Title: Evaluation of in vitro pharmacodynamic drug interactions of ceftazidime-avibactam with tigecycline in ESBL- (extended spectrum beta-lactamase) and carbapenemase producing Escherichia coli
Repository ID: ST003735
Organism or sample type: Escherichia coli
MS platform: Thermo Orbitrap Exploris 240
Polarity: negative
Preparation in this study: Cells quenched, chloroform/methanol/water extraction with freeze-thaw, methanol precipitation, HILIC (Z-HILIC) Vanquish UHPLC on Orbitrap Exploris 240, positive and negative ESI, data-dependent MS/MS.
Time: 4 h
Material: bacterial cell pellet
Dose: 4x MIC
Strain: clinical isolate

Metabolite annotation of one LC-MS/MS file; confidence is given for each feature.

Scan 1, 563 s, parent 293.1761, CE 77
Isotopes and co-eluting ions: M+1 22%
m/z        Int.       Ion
108.981    9
192.116    13         C12H16O2-•
220.147    33         C14H20O2-•
221.155    100        C14H21O2- (C3H4O2 lost)
236.105    67         C13H16O4-•
279.226    9
Annotation?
Formula C15H22O2 ([M+CH3COO]-), rings plus double bonds: 5. No structure assigned.

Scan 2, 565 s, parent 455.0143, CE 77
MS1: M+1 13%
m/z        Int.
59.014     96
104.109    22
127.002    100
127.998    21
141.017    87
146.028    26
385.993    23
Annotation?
No confident match or formula.

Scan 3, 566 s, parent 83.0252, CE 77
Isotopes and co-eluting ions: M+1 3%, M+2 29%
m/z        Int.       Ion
40.007     7
41.015     40
68.002     6          C2N2O-•
83.025     100        C3H3N2O- (precursor)
Identity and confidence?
Likely formula C3H4N2O ([M-H]-, ion C3H3N2O-). (p = 0.99).
Candidates for C3H4N2O [M-H]-, with the chance of each: N-cyanoacetamide, CC(=O)NC#N 43%; something else 57%

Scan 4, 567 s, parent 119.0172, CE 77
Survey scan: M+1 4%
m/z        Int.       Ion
59.014     2
59.967     9
60.975     14         CHOS- (C3H6O lost)
60.978     2
76.970     71         CHO2S- (C3H6 lost)
101.007    10         C4H5OS- (H2O lost)
119.017    100        C4H7O2S- (precursor)
Annotation?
Best ion formula, uncertain: C4H7O2S-. Likely class: Sulfonyls. (p = 0.51)

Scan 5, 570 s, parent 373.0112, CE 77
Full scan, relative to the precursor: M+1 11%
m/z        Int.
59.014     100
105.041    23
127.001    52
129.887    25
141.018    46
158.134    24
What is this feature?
No annotation.

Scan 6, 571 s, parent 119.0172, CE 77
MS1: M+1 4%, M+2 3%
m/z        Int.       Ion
59.967     7
60.975     15         CHOS- (C3H6O lost)
76.970     59         CHO2S- (C3H6 lost)
94.981     5
101.006    8          C4H5OS- (H2O lost)
119.017    100        C4H7O2S- (precursor)
Best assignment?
Best ion formula, uncertain: C4H7O2S-. Likely class: Sulfonyls. (p = 0.51)

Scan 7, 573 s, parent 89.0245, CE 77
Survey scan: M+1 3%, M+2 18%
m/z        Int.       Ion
43.019     31         C2H3O- (CH2O2 lost)
43.903     9
68.044     9
89.025     100        C3H5O3- (precursor)
Best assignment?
Ion formula C3H5O3-; adduct and structure open. (p = 1.00)

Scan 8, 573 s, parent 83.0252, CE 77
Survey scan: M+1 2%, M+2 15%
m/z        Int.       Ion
40.007     10
41.015     47
41.999     4          CNO- (C2H3N lost)
68.002     9          C2N2O-•
83.025     100        C3H3N2O- (precursor)
Best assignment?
Likely formula C3H4N2O ([M-H]-, ion C3H3N2O-). (p = 0.99).
Candidates for C3H4N2O [M-H]-, with the chance of each: N-cyanoacetamide, CC(=O)NC#N 43%; something else 57%

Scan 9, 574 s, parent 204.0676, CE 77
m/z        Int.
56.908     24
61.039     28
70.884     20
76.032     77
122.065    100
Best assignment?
Not annotated.

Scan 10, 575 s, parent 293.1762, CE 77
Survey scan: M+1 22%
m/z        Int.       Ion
88.953     10
108.073    11
192.116    13         C12H16O2-•
220.147    45         C14H20O2-•
221.155    100        C14H21O2- (C3H4O2 lost)
236.105    57         C13H16O4-•
Which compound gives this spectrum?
Ion C17H25O4-; neutral C15H22O2, RDBE 5; structure open.

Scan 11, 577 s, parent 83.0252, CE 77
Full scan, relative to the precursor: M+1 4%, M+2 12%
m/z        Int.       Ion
40.007     11
41.015     46
68.002     8          C2N2O-•
83.025     100        C3H3N2O- (precursor)
Best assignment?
Likely formula C3H4N2O ([M-H]-, ion C3H3N2O-). (p = 0.99).
Candidates for C3H4N2O [M-H]-, with the chance of each: N-cyanoacetamide, CC(=O)NC#N 43%; something else 57%

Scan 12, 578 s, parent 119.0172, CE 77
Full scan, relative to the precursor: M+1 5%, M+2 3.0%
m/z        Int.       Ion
44.912     4
51.984     3
59.967     8
60.975     11         CHOS- (C3H6O lost)
76.970     54         CHO2S- (C3H6 lost)
94.980     5
99.854     3
101.006    6          C4H5OS- (H2O lost)
119.017    100        C4H7O2S- (precursor)
What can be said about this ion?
Best ion formula, uncertain: C4H7O2S-. Likely class: Sulfonyls. (p = 0.51)

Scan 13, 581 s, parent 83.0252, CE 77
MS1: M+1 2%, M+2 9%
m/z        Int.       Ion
40.007     7
41.015     44
68.002     5          C2N2O-•
83.025     100        C3H3N2O- (precursor)
What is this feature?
Likely formula C3H4N2O ([M-H]-, ion C3H3N2O-). (p = 0.99).
Candidates for C3H4N2O [M-H]-, with the chance of each: N-cyanoacetamide, CC(=O)NC#N 43%; something else 57%

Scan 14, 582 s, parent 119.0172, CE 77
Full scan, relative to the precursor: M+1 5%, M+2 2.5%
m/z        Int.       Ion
59.967     10
60.975     14         CHOS- (C3H6O lost)
76.970     70         CHO2S- (C3H6 lost)
94.981     9
101.007    7          C4H5OS- (H2O lost)
119.017    100        C4H7O2S- (precursor)
Which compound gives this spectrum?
Best ion formula, uncertain: C4H7O2S-. Likely class: Sulfonyls. (p = 0.51)

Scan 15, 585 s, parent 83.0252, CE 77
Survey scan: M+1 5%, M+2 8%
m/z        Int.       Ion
40.007     5
41.015     52
41.998     4          CNO- (C2H3N lost)
50.941     4
68.002     5
83.025     100        C3H3N2O- (precursor)
Best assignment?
Likely formula C3H4N2O ([M-H]-, ion C3H3N2O-). (p = 0.98).
Candidates for C3H4N2O [M-H]-, with the chance of each: N-cyanoacetamide, CC(=O)NC#N 43%; something else 57%

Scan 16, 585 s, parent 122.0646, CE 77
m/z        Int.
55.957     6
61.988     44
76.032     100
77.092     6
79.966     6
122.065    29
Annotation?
Unassigned.

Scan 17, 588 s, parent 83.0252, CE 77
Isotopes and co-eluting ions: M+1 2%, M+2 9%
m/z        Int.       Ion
40.007     6
41.015     40
54.999     4
68.002     10         C2N2O-•
83.025     100        C3H3N2O- (precursor)
What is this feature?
Likely formula C3H4N2O ([M-H]-, ion C3H3N2O-). (p = 0.99).
Candidates for C3H4N2O [M-H]-, with the chance of each: N-cyanoacetamide, CC(=O)NC#N 43%; something else 57%

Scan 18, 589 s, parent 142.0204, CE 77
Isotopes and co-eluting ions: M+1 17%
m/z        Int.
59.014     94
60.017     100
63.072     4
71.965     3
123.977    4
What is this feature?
Unassigned.

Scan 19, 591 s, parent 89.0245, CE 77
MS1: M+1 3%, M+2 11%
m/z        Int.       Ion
43.019     36         C2H3O- (CH2O2 lost)
44.980     8
47.992     9
89.025     100        C3H5O3- (precursor)
Best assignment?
Ion formula C3H5O3-; adduct and structure open. (p = 1.00)

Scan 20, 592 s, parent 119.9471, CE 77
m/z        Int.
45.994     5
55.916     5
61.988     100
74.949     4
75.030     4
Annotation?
No annotation.

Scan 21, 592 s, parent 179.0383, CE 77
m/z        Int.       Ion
59.014     100        C2H3O2- (C4H8O2S lost)
85.030     57         C4H5O2- (C2H6O2S lost)
89.025     35         C3H5O3- (C3H6OS lost)
Identity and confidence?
Likely formula C6H12O4S ([M-H]-, ion C6H11O4S-). (p = 0.92).
Candidates for C6H12O4S [M-H]-, with the chance of each: CC(O)(C=S)C(O)C(O)CO 15%; 5-(2-sulfanylethyl)oxolane-2,3,4-triol, OC1OC(CCS)C(O)C1O 7%; something else 78%

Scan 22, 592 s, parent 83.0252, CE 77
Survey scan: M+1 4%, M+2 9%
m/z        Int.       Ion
40.007     10
41.015     46
68.002     8          C2N2O-•
83.025     100        C3H3N2O- (precursor)
Annotation?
Likely formula C3H4N2O ([M-H]-, ion C3H3N2O-). (p = 0.99).
Candidates for C3H4N2O [M-H]-, with the chance of each: N-cyanoacetamide, CC(=O)NC#N 43%; something else 57%

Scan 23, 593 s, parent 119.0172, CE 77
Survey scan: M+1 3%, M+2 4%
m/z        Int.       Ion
59.968     11
60.975     11         CHOS- (C3H6O lost)
76.970     63         CHO2S- (C3H6 lost)
87.020     5
101.007    7          C4H5OS- (H2O lost)
112.040    6
119.017    100        C4H7O2S- (precursor)
Annotation?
Best ion formula, uncertain: C4H7O2S-. Likely class: Sulfonyls. (p = 0.51)

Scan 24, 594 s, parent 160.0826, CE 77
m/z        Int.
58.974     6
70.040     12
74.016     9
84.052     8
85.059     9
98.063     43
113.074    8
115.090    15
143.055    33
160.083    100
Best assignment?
Not annotated.

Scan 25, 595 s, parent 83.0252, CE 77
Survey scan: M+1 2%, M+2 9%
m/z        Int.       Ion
40.007     8
41.015     43
68.002     9          C2N2O-•
83.025     100        C3H3N2O- (precursor)
Annotation?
Likely formula C3H4N2O ([M-H]-, ion C3H3N2O-). (p = 0.99).
Candidates for C3H4N2O [M-H]-, with the chance of each: N-cyanoacetamide, CC(=O)NC#N 43%; something else 57%

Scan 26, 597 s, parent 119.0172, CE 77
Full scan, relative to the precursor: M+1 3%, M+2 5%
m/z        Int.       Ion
59.968     12
60.975     14         CHOS- (C3H6O lost)
76.970     63         CHO2S- (C3H6 lost)
94.982     7
101.007    7          C4H5OS- (H2O lost)
119.017    100        C4H7O2S- (precursor)
What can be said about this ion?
Best ion formula, uncertain: C4H7O2S-. Likely class: Sulfonyls. (p = 0.51)

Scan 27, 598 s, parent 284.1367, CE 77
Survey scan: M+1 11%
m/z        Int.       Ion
69.093     10
82.030     14         C4H4NO-
127.052    18         C5H7N2O2- (C6H11N3O2 lost)
155.097    9
162.970    9
198.125    100        C9H16N3O2- (C2H2N2O2 lost)
225.908    9
242.116    30
284.136    25         C11H18N5O4- (precursor)
Identity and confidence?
Likely formula C11H19N5O4 ([M-H]-, ion C11H18N5O4-). (p = 0.97).
Candidates for C11H19N5O4 [M-H]-, with the chance of each: NC(N)=NCCCC(NC(=O)C1CCC(=O)N1)C(=O)O 49%; cyclo(L-arginyl-glutamyl), N=C(N)NCCCC1NC(=O)C(CCC(=O)O)NC1=O 16%; something else 35%

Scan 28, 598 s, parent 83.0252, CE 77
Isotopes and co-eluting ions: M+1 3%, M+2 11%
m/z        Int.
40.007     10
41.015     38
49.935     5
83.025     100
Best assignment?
Ion formula C3H3N2O-; adduct and structure open. (p = 1.00).
Candidates for C3H4N2O [M-H]-, with the chance of each: 1,3-Dihydroimidazol-2-one, O=c1[nH]cc[nH]1 30%; Cyanoacetamide, N#CCC(N)=O 4%; 4H-1,3-oxazol-5-imine, N=C1CN=CO1 3%; something else 63%

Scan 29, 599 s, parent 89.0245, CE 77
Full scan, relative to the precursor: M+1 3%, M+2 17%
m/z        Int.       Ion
41.003     7          C2HO- (CH4O2 lost)
43.019     35         C2H3O- (CH2O2 lost)
49.980     7
89.025     100        C3H5O3- (precursor)
What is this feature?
Ion formula C3H5O3-; adduct and structure open. (p = 1.00)

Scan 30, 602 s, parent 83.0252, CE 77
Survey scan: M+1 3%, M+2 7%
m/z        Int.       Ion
41.015     32
41.906     4
41.999     5          CNO- (C2H3N lost)
68.002     9          C2N2O-•
77.884     4
79.897     5
83.025     100        C3H3N2O- (precursor)
What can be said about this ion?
Likely formula C3H4N2O ([M-H]-, ion C3H3N2O-). (p = 0.97).
Candidates for C3H4N2O [M-H]-, with the chance of each: N-cyanoacetamide, CC(=O)NC#N 36%; something else 64%
